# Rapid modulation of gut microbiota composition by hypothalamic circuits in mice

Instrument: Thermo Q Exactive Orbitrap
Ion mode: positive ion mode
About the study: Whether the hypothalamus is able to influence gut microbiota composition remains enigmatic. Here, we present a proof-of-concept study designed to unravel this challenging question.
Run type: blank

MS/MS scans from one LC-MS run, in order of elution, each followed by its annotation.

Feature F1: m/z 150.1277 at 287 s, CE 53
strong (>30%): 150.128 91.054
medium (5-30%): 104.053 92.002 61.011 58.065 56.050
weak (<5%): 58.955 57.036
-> The ion is C10H16N+. Class: Benzene and substituted derivatives.
Annotated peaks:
150.128: C10H16N+ precursor
91.054: C7H7+ (C3H9N lost)
58.065: C3H8N+ (C7H8 lost)
56.050: C3H6N+ (C7H10 lost)
Chance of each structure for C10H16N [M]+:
0.25 Benzyltrimethylammonium, C[N+](C)(C)Cc1ccccc1
0.75 none of these

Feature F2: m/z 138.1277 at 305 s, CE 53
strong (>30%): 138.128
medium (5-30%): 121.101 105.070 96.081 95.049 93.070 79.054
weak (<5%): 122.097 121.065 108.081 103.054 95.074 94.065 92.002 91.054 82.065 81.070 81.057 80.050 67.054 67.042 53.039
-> The ion is C9H16N+.
Annotated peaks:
138.128: C9H16N+ precursor
122.097: C8H12N+ (CH4 lost)
121.101: C9H13+ (NH3 lost)
108.081: C7H10N+ (C2H6 lost)
96.081: C6H10N+ (C3H6 lost)
94.065: C6H8N+ (C3H8 lost)
93.070: C7H9+ (C2H7N lost)
82.065: C5H8N+ (C4H8 lost)
81.070: C6H9+ (C3H7N lost)
80.050: C5H6N+ (C4H10 lost)
79.054: C6H7+ (C3H9N lost)
67.054: C5H7+ (C4H9N lost)
53.039: C4H5+ (C5H11N lost)

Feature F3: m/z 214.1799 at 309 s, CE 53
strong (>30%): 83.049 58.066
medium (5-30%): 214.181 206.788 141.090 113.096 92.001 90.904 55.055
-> Likely formula C12H23NO2 ([M+H]+, ion C12H24NO2+).
Annotated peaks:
214.181: C12H24NO2+ precursor
113.096: C7H13O+
83.049: C5H7O+
58.066: C3H8N+
55.055: C4H7+

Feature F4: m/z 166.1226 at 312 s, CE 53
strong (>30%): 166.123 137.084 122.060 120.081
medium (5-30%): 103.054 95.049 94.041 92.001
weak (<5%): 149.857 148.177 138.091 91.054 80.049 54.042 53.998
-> The ion is C10H16NO+.
Annotated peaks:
166.123: C10H16NO+ precursor
138.091: C8H12NO+ (C2H4 lost)
137.084: C8H11NO+•
122.060: C7H8NO+ (C3H8 lost)
120.081: C8H10N+ (C2H6O lost)
103.054: C8H7+ (C2H9NO lost)
95.049: C6H7O+ (C4H9N lost)
91.054: C7H7+ (C3H9NO lost)

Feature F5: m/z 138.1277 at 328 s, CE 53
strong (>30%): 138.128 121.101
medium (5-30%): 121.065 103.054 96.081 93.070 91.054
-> The ion is C9H16N+.
Annotated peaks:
138.128: C9H16N+ precursor
121.101: C9H13+ (NH3 lost)
96.081: C6H10N+ (C3H6 lost)
93.070: C7H9+ (C2H7N lost)

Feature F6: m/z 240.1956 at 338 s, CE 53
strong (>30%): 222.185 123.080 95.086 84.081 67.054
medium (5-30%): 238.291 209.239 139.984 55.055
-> Likely formula C14H25NO2 ([M+H]+, ion C14H26NO2+).
Annotated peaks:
222.185: C14H24NO+ (H2O lost)
123.080: C8H11O+
95.086: C7H11+
84.081: C5H10N+
67.054: C5H7+
55.055: C4H7+

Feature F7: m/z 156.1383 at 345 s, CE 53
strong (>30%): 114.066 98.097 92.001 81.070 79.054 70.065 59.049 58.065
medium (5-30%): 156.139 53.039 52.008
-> The ion is C9H18NO+.
Annotated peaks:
156.139: C9H18NO+ precursor
98.097: C6H12N+ (C3H6O lost)
81.070: C6H9+ (C3H9NO lost)
79.054: C6H7+ (C3H11NO lost)
70.065: C4H8N+ (C5H10O lost)
59.049: C3H7O+ (C6H11N lost)
58.065: C3H8N+ (C6H10O lost)
53.039: C4H5+
Chance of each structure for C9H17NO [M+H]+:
0.15 CC1COC2CCCCC2N1
0.04 CC1CNC2CCCCC2O1
0.03 2-methyl-1-oxa-4-azaspiro[4.5]decane, CC1CNC2(CCCCC2)O1
0.78 none of these

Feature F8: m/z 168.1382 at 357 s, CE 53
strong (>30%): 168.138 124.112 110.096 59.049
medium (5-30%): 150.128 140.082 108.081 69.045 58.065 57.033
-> The ion is C10H18NO+.
Annotated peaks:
168.138: C10H18NO+ precursor
150.128: C10H16N+ (H2O lost)
124.112: C8H14N+ (C2H4O lost)
110.096: C7H12N+ (C3H6O lost)
108.081: C7H10N+ (C3H8O lost)
59.049: C3H7O+
58.065: C3H8N+
57.033: C3H5O+

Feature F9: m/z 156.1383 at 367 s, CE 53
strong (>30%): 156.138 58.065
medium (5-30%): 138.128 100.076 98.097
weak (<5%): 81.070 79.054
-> Likely formula C9H17NO ([M+H]+, ion C9H18NO+).
Annotated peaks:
156.138: C9H18NO+ precursor
138.128: C9H16N+ (H2O lost)
100.076: C5H10NO+ (C4H8 lost)
98.097: C6H12N+ (C3H6O lost)
81.070: C6H9+ (C3H9NO lost)
79.054: C6H7+ (C3H11NO lost)
58.065: C3H8N+ (C6H10O lost)
Chance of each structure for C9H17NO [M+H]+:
0.19 Triacetonamine, CC1(C)CC(=O)CC(C)(C)N1
0.81 none of these

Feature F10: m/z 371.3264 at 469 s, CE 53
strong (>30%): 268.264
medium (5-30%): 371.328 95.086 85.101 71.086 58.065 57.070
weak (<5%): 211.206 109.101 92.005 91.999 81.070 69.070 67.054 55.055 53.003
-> [M]+ of Myristamidopropyl betaine (C21H43N2O3); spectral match. CCCCCCCCCCCCCC(=O)NCCC[N+](C)(C)CC(=O)O Chain, branch and double-bond positions are not determined.
Annotated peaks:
371.328: C21H43N2O3+ precursor
268.264: C17H34NO+
109.101: C8H13+
95.086: C7H11+
85.101: C6H13+
81.070: C6H9+
71.086: C5H11+
69.070: C5H9+
67.054: C5H7+
57.070: C4H9+

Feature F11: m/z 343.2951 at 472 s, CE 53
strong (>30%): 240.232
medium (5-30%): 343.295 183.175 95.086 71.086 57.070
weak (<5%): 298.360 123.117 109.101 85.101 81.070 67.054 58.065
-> [M+H]+ of Lauramidopropyl betaine (C19H38N2O3); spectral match. CCCCCCCCCCCC(=O)NCCC[N+](C)(C)CC(=O)[O-] Branching and double-bond position are not determined by this spectrum. Compound class: Carboxylic acids and derivatives.
Annotated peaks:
343.295: C19H39N2O3+ precursor
240.232: C15H30NO+
183.175: C12H23O+
109.101: C8H13+
95.086: C7H11+
85.101: C6H13+
81.070: C6H9+
71.086: C5H11+
67.054: C5H7+
58.065: C3H8N+
57.070: C4H9+

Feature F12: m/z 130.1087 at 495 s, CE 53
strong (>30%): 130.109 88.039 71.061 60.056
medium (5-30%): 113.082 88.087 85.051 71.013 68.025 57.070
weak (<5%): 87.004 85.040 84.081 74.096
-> Likely formula C4H11N5 ([M+H]+, ion C4H12N5+).
Annotated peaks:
130.109: C4H12N5+ precursor
113.082: C4H9N4+ (NH3 lost)
88.087: C3H10N3+ (CH2N2 lost)
71.061: C3H7N2+ (CH5N3 lost)

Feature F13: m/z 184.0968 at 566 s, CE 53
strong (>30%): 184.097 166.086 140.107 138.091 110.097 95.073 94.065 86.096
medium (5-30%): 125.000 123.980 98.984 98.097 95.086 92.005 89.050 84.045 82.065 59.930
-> The ion is C9H14NO3+.
Annotated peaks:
184.097: C9H14NO3+ precursor
166.086: C9H12NO2+ (H2O lost)
140.107: C8H14NO+ (CO2 lost)
138.091: C8H12NO+ (CH2O2 lost)
110.097: C7H12N+ (C2H2O3 lost)
98.097: C6H12N+ (C3H2O3 lost)
95.086: C7H11+ (C2H3NO3 lost)
94.065: C6H8N+ (C3H6O3 lost)
86.096: C5H12N+ (C4H2O3 lost)
84.045: C4H6NO+
82.065: C5H8N+

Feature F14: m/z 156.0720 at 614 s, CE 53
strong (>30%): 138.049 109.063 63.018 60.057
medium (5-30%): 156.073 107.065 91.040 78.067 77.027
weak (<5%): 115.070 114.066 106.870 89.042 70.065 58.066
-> Unassigned.

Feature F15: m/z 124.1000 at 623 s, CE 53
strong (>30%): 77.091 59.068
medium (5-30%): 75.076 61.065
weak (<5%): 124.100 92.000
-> No confident match or formula.

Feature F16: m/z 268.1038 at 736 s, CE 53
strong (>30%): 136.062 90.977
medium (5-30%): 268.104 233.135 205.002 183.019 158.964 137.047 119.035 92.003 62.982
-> Likely formula C10H13N5O4 ([M+H]+, ion C10H14N5O4+).
Annotated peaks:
268.104: C10H14N5O4+ precursor
137.047: C5H5N4O+
136.062: C5H6N5+
119.035: C5H3N4+
Chance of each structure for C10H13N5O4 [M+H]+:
0.34 Adenosine, Nc1ncnc2c1ncn2C1OC(CO)C(O)C1O
0.03 2-(hydroxymethyl)-5-(2-imino-1H-purin-9-yl)oxolane-3,4-diol, N=c1nc2c(c[nH]1)ncn2C1OC(CO)C(O)C1O
0.63 none of these

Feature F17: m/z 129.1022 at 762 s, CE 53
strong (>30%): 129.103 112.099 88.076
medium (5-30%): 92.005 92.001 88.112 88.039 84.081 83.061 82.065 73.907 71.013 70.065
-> The ion is C6H13N2O+.
Annotated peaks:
129.103: C6H13N2O+ precursor
88.076: C4H10NO+ (C2H3N lost)
84.081: C5H10N+ (CH3NO lost)
83.061: C4H7N2+ (C2H6O lost)
82.065: C5H8N+ (CH5NO lost)
70.065: C4H8N+ (C2H5NO lost)

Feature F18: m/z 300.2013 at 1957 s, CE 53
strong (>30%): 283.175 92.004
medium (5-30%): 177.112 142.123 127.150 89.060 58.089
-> The ion is C12H30NO7+.
Annotated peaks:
283.175: C12H27O7+ (NH3 lost)
89.060: C4H9O2+
